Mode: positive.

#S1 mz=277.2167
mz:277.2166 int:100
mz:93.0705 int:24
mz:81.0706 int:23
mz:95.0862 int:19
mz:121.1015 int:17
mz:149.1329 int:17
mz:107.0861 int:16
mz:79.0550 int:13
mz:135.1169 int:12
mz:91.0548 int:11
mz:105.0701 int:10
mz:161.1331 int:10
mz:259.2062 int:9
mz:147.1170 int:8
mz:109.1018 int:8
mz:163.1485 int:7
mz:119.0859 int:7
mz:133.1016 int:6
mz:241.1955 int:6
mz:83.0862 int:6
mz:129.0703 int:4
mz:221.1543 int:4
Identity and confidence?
Composition C18H29O2+; not identified further. RT 284 s.
Peak formulas, by exact mass: 79.0550 C6H7+; 81.0706 C6H9+; 83.0862 C6H11+; 91.0548 C7H7+; 93.0705 C7H9+; 95.0862 C7H11+; 105.0701 C8H9+; 107.0861 C8H11+; 109.1018 C8H13+; 119.0859 C9H11+; 121.1015 C9H13+; 129.0703 C10H9+; 133.1016 C10H13+; 135.1169 C10H15+; 147.1170 C11H15+; 149.1329 C11H17+; 161.1331 C12H17+; 163.1485 C12H19+; 221.1543 C14H21O2+ loss of C4H8; 241.1955 C18H25+ loss of 2 H2O; 259.2062 C18H27O+ loss of H2O; 277.2166 precursor

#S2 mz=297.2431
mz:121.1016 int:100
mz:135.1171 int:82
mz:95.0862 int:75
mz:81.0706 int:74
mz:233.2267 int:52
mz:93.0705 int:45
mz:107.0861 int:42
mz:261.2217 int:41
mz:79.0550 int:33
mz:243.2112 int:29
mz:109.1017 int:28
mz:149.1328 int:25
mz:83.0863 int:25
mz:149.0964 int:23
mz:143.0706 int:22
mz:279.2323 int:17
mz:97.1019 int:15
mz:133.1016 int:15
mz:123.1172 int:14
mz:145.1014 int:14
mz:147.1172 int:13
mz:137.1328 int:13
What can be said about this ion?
Composition C18H33O3+; not identified further. RT 327 s.
Peak formulas, by exact mass: 79.0550 C6H7+; 81.0706 C6H9+; 83.0863 C6H11+; 93.0705 C7H9+; 95.0862 C7H11+; 97.1019 C7H13+; 107.0861 C8H11+; 109.1017 C8H13+; 121.1016 C9H13+; 123.1172 C9H15+; 133.1016 C10H13+; 135.1171 C10H15+; 137.1328 C10H17+; 143.0706 C7H11O3+; 145.1014 C11H13+; 147.1172 C11H15+; 149.0964 C10H13O+; 149.1328 C11H17+; 233.2267 C17H29+ loss of CH2O2 + H2O; 243.2112 C18H27+ loss of 3 H2O; 261.2217 C18H29O+ loss of 2 H2O; 279.2323 C18H31O2+ loss of H2O

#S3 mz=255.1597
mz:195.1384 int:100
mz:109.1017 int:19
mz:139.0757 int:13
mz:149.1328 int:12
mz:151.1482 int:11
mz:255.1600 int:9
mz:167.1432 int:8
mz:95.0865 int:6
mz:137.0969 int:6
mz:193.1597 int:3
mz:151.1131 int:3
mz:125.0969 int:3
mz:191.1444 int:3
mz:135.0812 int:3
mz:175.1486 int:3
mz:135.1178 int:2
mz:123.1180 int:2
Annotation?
Likely formula C14H22O4 ([M+H]+, ion C14H23O4+). RT 289 s.
Peak formulas, by exact mass: 95.0865 C7H11+; 109.1017 C8H13+; 137.0969 C9H13O+; 139.0757 C8H11O2+; 149.1328 C11H17+; 151.1482 C11H19+; 167.1432 C11H19O+ loss of C3H4O3; 195.1384 C12H19O2+ loss of C2H4O2; 255.1600 precursor

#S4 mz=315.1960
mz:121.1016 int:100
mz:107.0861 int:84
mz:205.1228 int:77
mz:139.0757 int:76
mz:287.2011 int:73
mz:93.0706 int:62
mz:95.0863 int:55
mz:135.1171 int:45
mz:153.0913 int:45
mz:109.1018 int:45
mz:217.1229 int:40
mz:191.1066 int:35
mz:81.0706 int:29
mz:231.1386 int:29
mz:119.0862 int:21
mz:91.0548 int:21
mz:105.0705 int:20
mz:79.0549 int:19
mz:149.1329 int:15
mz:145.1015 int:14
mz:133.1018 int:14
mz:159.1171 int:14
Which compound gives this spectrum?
Composition C20H27O3+; not identified further. RT 322 s.
Peak formulas, by exact mass: 79.0549 C6H7+; 81.0706 C6H9+; 91.0548 C7H7+; 93.0706 C7H9+; 95.0863 C7H11+; 105.0705 C8H9+; 107.0861 C8H11+; 109.1018 C8H13+; 119.0862 C9H11+; 121.1016 C9H13+; 133.1018 C10H13+; 135.1171 C10H15+; 139.0757 C8H11O2+; 145.1015 C11H13+; 149.1329 C11H17+; 153.0913 C9H13O2+; 159.1171 C12H15+; 191.1066 C12H15O2+; 205.1228 C13H17O2+; 217.1229 C14H17O2+ loss of C6H10O; 231.1386 C15H19O2+ loss of C5H8O; 287.2011 C19H27O2+ loss of CO

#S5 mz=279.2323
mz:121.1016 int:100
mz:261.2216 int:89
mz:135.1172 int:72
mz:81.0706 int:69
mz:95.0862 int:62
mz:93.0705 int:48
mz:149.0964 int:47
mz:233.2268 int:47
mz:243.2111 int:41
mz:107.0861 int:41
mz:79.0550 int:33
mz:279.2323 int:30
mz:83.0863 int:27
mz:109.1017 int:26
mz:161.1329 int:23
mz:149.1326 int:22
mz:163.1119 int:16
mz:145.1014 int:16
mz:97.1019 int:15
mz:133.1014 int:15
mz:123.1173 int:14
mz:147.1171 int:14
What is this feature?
Composition C18H31O2+; not identified further. May be an in-source fragment of S2. RT 327 s.
Peak formulas, by exact mass: 79.0550 C6H7+; 81.0706 C6H9+; 83.0863 C6H11+; 93.0705 C7H9+; 95.0862 C7H11+; 97.1019 C7H13+; 107.0861 C8H11+; 109.1017 C8H13+; 121.1016 C9H13+; 123.1173 C9H15+; 133.1014 C10H13+; 135.1172 C10H15+; 145.1014 C11H13+; 147.1171 C11H15+; 149.0964 C10H13O+; 149.1326 C11H17+; 161.1329 C12H17+; 163.1119 C11H15O+; 233.2268 C17H29+ loss of CH2O2; 243.2111 C18H27+ loss of 2 H2O; 261.2216 C18H29O+ loss of H2O; 279.2323 precursor

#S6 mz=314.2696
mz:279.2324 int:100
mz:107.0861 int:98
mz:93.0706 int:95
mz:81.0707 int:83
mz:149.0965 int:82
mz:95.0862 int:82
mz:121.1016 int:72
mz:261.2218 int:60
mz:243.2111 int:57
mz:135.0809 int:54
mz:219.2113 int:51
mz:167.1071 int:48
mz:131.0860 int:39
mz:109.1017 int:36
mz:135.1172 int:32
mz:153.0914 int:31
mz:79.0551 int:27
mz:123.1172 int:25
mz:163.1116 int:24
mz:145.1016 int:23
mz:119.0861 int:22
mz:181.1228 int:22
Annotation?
Likely formula C18H32O3 ([M+NH4]+, ion C18H36NO3+). RT 369 s.
Peak formulas, by exact mass: 79.0551 C6H7+; 81.0707 C6H9+; 93.0706 C7H9+; 95.0862 C7H11+; 107.0861 C8H11+; 109.1017 C8H13+; 119.0861 C9H11+; 121.1016 C9H13+; 123.1172 C9H15+; 131.0860 C10H11+; 135.0809 C9H11O+; 135.1172 C10H15+; 145.1016 C11H13+; 149.0965 C10H13O+; 153.0914 C9H13O2+; 163.1116 C11H15O+; 167.1071 C10H15O2+; 219.2113 C16H27+ loss of C2H9NO3; 243.2111 C18H27+ loss of H9NO3; 261.2218 C18H29O+ loss of 2 H2O + NH3; 279.2324 C18H31O2+ loss of H2O + NH3

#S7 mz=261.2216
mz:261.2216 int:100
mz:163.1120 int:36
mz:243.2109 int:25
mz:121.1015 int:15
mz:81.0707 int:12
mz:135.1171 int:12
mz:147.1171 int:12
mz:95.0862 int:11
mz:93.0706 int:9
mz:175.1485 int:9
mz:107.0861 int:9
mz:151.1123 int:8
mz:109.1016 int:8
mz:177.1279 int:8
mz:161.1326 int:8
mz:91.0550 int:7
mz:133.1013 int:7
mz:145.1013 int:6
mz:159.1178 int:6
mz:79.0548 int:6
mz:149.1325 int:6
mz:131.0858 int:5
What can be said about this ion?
Composition C18H29O+; not identified further. RT 299 s.
Peak formulas, by exact mass: 79.0548 C6H7+; 81.0707 C6H9+; 91.0550 C7H7+; 93.0706 C7H9+; 95.0862 C7H11+; 107.0861 C8H11+; 109.1016 C8H13+; 121.1015 C9H13+; 131.0858 C10H11+; 133.1013 C10H13+; 135.1171 C10H15+; 145.1013 C11H13+; 147.1171 C11H15+; 149.1325 C11H17+; 151.1123 C10H15O+; 159.1178 C12H15+; 161.1326 C12H17+; 163.1120 C11H15O+ loss of C7H14; 175.1485 C13H19+ loss of C5H10O; 177.1279 C12H17O+ loss of C6H12; 243.2109 C18H27+ loss of H2O; 261.2216 precursor

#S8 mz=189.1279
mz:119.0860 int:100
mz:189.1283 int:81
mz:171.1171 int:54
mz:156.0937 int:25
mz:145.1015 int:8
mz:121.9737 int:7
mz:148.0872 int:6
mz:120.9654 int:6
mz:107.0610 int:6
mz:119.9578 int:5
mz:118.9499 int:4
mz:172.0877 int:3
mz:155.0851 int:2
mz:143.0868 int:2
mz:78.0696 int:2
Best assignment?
Likely formula C13H16O ([M+H]+, ion C13H17O+). RT 323 s.
Peak formulas, by exact mass: 119.0860 C9H11+ loss of C4H6O; 145.1015 C11H13+ loss of C2H4O; 156.0937 C12H12+•; 171.1171 C13H15+ loss of H2O; 189.1283 precursor

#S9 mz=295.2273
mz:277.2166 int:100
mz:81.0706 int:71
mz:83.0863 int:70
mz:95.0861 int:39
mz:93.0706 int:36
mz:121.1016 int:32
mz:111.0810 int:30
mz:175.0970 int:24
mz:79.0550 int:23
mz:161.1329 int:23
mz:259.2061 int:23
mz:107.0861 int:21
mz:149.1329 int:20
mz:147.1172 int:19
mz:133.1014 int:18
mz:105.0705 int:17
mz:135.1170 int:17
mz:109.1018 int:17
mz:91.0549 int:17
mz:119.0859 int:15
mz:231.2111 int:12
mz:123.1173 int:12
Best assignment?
Composition C18H31O3+; not identified further. RT 283 s.
Peak formulas, by exact mass: 79.0550 C6H7+; 81.0706 C6H9+; 83.0863 C6H11+; 91.0549 C7H7+; 93.0706 C7H9+; 95.0861 C7H11+; 105.0705 C8H9+; 107.0861 C8H11+; 109.1018 C8H13+; 111.0810 C7H11O+; 119.0859 C9H11+; 121.1016 C9H13+; 123.1173 C9H15+; 133.1014 C10H13+; 135.1170 C10H15+; 147.1172 C11H15+; 149.1329 C11H17+; 161.1329 C12H17+; 231.2111 C17H27+ loss of CH2O2 + H2O; 259.2061 C18H27O+ loss of 2 H2O; 277.2166 C18H29O2+ loss of H2O

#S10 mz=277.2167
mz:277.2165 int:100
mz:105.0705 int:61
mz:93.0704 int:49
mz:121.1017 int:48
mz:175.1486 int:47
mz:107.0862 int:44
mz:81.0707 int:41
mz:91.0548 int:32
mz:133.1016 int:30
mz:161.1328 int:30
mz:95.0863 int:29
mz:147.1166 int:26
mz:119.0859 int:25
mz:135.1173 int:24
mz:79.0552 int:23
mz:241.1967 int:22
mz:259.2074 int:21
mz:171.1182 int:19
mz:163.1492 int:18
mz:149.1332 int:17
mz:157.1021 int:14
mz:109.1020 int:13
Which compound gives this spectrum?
Composition C18H29O2+; not identified further. RT 309 s.
Peak formulas, by exact mass: 79.0552 C6H7+; 81.0707 C6H9+; 91.0548 C7H7+; 93.0704 C7H9+; 95.0863 C7H11+; 105.0705 C8H9+; 107.0862 C8H11+; 109.1020 C8H13+; 119.0859 C9H11+; 121.1017 C9H13+; 133.1016 C10H13+; 135.1173 C10H15+; 147.1166 C11H15+; 149.1332 C11H17+; 161.1328 C12H17+; 163.1492 C12H19+; 175.1486 C13H19+; 241.1967 C18H25+ loss of 2 H2O; 259.2074 C18H27O+ loss of H2O; 277.2165 precursor

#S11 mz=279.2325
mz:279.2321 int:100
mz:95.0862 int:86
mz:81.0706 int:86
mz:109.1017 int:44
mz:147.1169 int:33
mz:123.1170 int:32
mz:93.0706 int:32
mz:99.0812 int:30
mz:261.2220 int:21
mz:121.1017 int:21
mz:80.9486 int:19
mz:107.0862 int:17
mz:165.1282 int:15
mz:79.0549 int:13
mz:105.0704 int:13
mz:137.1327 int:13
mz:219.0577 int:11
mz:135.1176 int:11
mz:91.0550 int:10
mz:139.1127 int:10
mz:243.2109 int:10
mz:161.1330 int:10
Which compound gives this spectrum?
Composition C18H31O2+; not identified further. RT 295 s.
Peak formulas, by exact mass: 79.0549 C6H7+; 81.0706 C6H9+; 91.0550 C7H7+; 93.0706 C7H9+; 95.0862 C7H11+; 99.0812 C6H11O+; 105.0704 C8H9+; 107.0862 C8H11+; 109.1017 C8H13+; 121.1017 C9H13+; 123.1170 C9H15+; 135.1176 C10H15+; 137.1327 C10H17+; 139.1127 C9H15O+; 147.1169 C11H15+; 161.1330 C12H17+; 165.1282 C11H17O+; 243.2109 C18H27+ loss of 2 H2O; 261.2220 C18H29O+ loss of H2O; 279.2321 precursor

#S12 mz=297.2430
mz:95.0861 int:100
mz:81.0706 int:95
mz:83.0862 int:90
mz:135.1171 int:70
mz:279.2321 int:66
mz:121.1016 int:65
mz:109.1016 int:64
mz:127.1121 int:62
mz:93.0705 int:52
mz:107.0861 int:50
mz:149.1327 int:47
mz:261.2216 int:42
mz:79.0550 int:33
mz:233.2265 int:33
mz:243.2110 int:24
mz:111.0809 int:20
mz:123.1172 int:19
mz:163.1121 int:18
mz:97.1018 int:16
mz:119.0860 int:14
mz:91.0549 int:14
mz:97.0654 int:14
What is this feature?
Composition C18H33O3+; not identified further. RT 298 s.
Peak formulas, by exact mass: 79.0550 C6H7+; 81.0706 C6H9+; 83.0862 C6H11+; 91.0549 C7H7+; 93.0705 C7H9+; 95.0861 C7H11+; 97.0654 C6H9O+; 97.1018 C7H13+; 107.0861 C8H11+; 109.1016 C8H13+; 111.0809 C7H11O+; 119.0860 C9H11+; 121.1016 C9H13+; 123.1172 C9H15+; 127.1121 C8H15O+; 135.1171 C10H15+; 149.1327 C11H17+; 163.1121 C11H15O+; 233.2265 C17H29+ loss of CH2O2 + H2O; 243.2110 C18H27+ loss of 3 H2O; 261.2216 C18H29O+ loss of 2 H2O; 279.2321 C18H31O2+ loss of H2O

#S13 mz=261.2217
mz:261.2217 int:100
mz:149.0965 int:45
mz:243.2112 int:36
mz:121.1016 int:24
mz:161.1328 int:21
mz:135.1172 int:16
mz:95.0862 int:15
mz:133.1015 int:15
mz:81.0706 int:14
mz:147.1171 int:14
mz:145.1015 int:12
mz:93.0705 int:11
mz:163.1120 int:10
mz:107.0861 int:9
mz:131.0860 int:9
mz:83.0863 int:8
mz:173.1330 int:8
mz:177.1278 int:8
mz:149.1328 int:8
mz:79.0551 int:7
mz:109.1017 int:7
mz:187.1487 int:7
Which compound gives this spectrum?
Composition C18H29O+; not identified further. Likely class: Fatty Acyls. RT 327 s.
Peak formulas, by exact mass: 79.0551 C6H7+; 81.0706 C6H9+; 83.0863 C6H11+; 93.0705 C7H9+; 95.0862 C7H11+; 107.0861 C8H11+; 109.1017 C8H13+; 121.1016 C9H13+; 131.0860 C10H11+; 133.1015 C10H13+; 135.1172 C10H15+; 145.1015 C11H13+; 147.1171 C11H15+; 149.0965 C10H13O+; 149.1328 C11H17+; 161.1328 C12H17+; 163.1120 C11H15O+ loss of C7H14; 173.1330 C13H17+ loss of C5H12O; 177.1278 C12H17O+ loss of C6H12; 187.1487 C14H19+ loss of C4H10O; 243.2112 C18H27+ loss of H2O; 261.2217 precursor

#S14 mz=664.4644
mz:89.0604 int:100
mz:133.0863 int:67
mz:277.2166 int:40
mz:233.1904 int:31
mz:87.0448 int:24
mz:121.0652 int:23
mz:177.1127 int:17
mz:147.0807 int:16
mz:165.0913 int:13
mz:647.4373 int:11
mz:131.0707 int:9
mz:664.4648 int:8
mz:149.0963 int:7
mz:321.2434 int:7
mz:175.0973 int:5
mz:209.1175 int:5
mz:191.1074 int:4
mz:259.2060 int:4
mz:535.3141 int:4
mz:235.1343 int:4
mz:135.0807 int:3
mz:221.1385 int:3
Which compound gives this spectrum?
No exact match. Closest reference: Nonoxynol-9, CCCCCCCCCc1ccc(OCCOCCOCCOCCOCCOCCOCCOCCOCCO)cc1 ([M+NH4]+ 634.4525), shifted by +30.0106 (+CH2O). That gives C34H62O11 ([M+NH4]+). The link is tentative. RT 368 s.
Peak formulas, by exact mass: 87.0448 C4H7O2+; 89.0604 C4H9O2+; 121.0652 C8H9O+; 131.0707 C6H11O3+; 133.0863 C6H13O3+; 135.0807 C9H11O+; 147.0807 C10H11O+; 149.0963 C10H13O+; 165.0913 C10H13O2+; 175.0973 C8H15O4+; 177.1127 C8H17O4+; 191.1074 C12H15O2+; 209.1175 C12H17O3+; 221.1385 C10H21O5+; 277.2166 C18H29O2+; 321.2434 C20H33O3+; 647.4373 C34H63O11+ loss of NH3; 664.4648 precursor

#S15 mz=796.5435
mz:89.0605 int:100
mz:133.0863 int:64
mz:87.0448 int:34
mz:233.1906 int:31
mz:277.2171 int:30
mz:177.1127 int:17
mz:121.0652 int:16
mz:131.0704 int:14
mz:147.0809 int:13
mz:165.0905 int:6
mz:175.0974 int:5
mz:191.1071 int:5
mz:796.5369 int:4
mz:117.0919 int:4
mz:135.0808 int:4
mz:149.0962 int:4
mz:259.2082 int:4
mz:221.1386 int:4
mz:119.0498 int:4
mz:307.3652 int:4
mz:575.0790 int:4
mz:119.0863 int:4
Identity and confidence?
Likely formula C40H74O14 ([M+NH4]+, ion C40H78NO14+). Likely class: Benzene and substituted derivatives. RT 363 s.
Peak formulas, by exact mass: 87.0448 C4H7O2+; 89.0605 C4H9O2+; 117.0919 C6H13O2+; 121.0652 C8H9O+; 131.0704 C6H11O3+; 133.0863 C6H13O3+; 135.0808 C9H11O+; 147.0809 C10H11O+; 149.0962 C10H13O+; 175.0974 C8H15O4+; 177.1127 C8H17O4+; 191.1071 C12H15O2+; 221.1386 C10H21O5+; 233.1906 C16H25O+; 277.2171 C18H29O2+; 796.5369 precursor
Structure candidates for C40H74O14 [M+NH4]+, most likely first: Triton X-100.13, CC(C)(C)CC(C)(C)c1ccc(OCCOCCOCCOCCOCCOCCOCCOCCOCCOCCOCCOCCOCCO)cc1: 0.48; CCCCCCCCc1ccc(OCCOCCOCCOCCOCCOCCOCCOCCOCCOCCOCCOCCOCCO)cc1: 0.15; other: 0.37

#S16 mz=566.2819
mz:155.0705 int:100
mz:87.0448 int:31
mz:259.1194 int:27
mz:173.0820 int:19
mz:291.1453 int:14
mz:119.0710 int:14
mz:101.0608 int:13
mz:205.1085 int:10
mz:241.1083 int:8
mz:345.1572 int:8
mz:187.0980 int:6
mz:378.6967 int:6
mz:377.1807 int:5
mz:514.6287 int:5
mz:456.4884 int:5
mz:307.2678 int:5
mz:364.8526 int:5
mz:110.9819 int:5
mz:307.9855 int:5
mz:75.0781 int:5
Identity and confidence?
Likely formula C25H40O13 ([M+NH4]+, ion C25H44NO13+). Likely class: Carboxylic acids and derivatives. RT 303 s.
Peak formulas, by exact mass: 87.0448 C4H7O2+; 101.0608 C5H9O2+; 119.0710 C5H11O3+; 155.0705 C8H11O3+; 173.0820 C8H13O4+; 187.0980 C9H15O4+; 205.1085 C9H17O5+; 241.1083 C12H17O5+; 259.1194 C12H19O6+; 291.1453 C13H23O7+
Structure candidates for C25H40O13 [M+NH4]+, most likely first: COC(=O)CC(C)OC(=O)CC(C)OC(=O)CC(C)OC(=O)CC(C)OC(=O)CC(C)OC(=O)CC(C)O (in silico): 0.16; other: 0.84

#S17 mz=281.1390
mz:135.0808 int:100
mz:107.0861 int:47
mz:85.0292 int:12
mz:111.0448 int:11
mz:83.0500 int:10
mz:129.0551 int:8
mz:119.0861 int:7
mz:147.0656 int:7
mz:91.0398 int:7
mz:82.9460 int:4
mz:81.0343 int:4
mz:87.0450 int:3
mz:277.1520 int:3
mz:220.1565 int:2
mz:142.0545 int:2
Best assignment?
Composition C15H21O5+; not identified further. RT 317 s.
Peak formulas, by exact mass: 83.0500 C5H7O+; 85.0292 C4H5O2+; 91.0398 C3H7O3+; 107.0861 C8H11+; 111.0448 C6H7O2+; 119.0861 C9H11+; 129.0551 C6H9O3+; 135.0808 C9H11O+; 147.0656 C6H11O4+
Structure candidates for C15H22O6 [M+H-H2O]+, most likely first: Cc1ccc(C2OC(CO)C(O)C(C(O)CO)O2)cc1C: 0.09; Cc1ccc(C2OCC(O)C(C(O)C(O)CO)O2)c(C)c1: 0.05; other: 0.86

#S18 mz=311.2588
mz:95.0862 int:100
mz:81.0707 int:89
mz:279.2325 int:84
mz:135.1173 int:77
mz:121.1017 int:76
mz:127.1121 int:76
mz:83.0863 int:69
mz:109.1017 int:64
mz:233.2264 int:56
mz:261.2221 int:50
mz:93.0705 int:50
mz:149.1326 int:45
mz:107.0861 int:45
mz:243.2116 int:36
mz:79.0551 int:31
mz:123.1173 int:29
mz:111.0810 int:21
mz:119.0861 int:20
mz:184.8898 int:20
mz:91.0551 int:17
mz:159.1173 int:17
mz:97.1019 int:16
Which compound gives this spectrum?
Composition C19H35O3+; not identified further. RT 351 s.
Peak formulas, by exact mass: 79.0551 C6H7+; 81.0707 C6H9+; 83.0863 C6H11+; 91.0551 C7H7+; 93.0705 C7H9+; 95.0862 C7H11+; 97.1019 C7H13+; 107.0861 C8H11+; 109.1017 C8H13+; 111.0810 C7H11O+; 119.0861 C9H11+; 121.1017 C9H13+; 123.1173 C9H15+; 127.1121 C8H15O+; 135.1173 C10H15+; 149.1326 C11H17+; 159.1173 C12H15+; 233.2264 C17H29+ loss of C2H6O3; 243.2116 C18H27+ loss of CH8O3; 261.2221 C18H29O+ loss of CH6O2; 279.2325 C18H31O2+ loss of CH4O

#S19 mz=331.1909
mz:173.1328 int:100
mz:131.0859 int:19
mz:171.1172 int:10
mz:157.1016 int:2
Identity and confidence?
Composition C20H27O4+; not identified further. RT 330 s.
Peak formulas, by exact mass: 131.0859 C10H11+; 171.1172 C13H15+; 173.1328 C13H17+

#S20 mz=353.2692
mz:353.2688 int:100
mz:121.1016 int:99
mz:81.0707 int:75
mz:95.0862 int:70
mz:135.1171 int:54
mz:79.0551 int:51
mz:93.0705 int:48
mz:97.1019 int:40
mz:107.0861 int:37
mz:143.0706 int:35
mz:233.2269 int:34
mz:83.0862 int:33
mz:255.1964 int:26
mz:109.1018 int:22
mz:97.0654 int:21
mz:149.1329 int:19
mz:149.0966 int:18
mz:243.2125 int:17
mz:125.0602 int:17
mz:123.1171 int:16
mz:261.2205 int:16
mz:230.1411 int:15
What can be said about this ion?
Composition C21H37O4+; not identified further. RT 301 s.
Peak formulas, by exact mass: 79.0551 C6H7+; 81.0707 C6H9+; 83.0862 C6H11+; 93.0705 C7H9+; 95.0862 C7H11+; 97.0654 C6H9O+; 97.1019 C7H13+; 107.0861 C8H11+; 109.1018 C8H13+; 121.1016 C9H13+; 123.1171 C9H15+; 125.0602 C7H9O2+; 135.1171 C10H15+; 143.0706 C7H11O3+; 149.0966 C10H13O+; 149.1329 C11H17+; 233.2269 C17H29+; 243.2125 C18H27+; 255.1964 C15H27O3+ loss of C6H10O; 353.2688 precursor

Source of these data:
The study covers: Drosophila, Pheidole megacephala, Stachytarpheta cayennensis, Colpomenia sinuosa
MS platform: Q Exactive
Method: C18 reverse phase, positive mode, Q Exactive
Extract: methanol-water (7:3)
Latitude and longitude as deposited: 21.59 N, 157.96 W
Dataset: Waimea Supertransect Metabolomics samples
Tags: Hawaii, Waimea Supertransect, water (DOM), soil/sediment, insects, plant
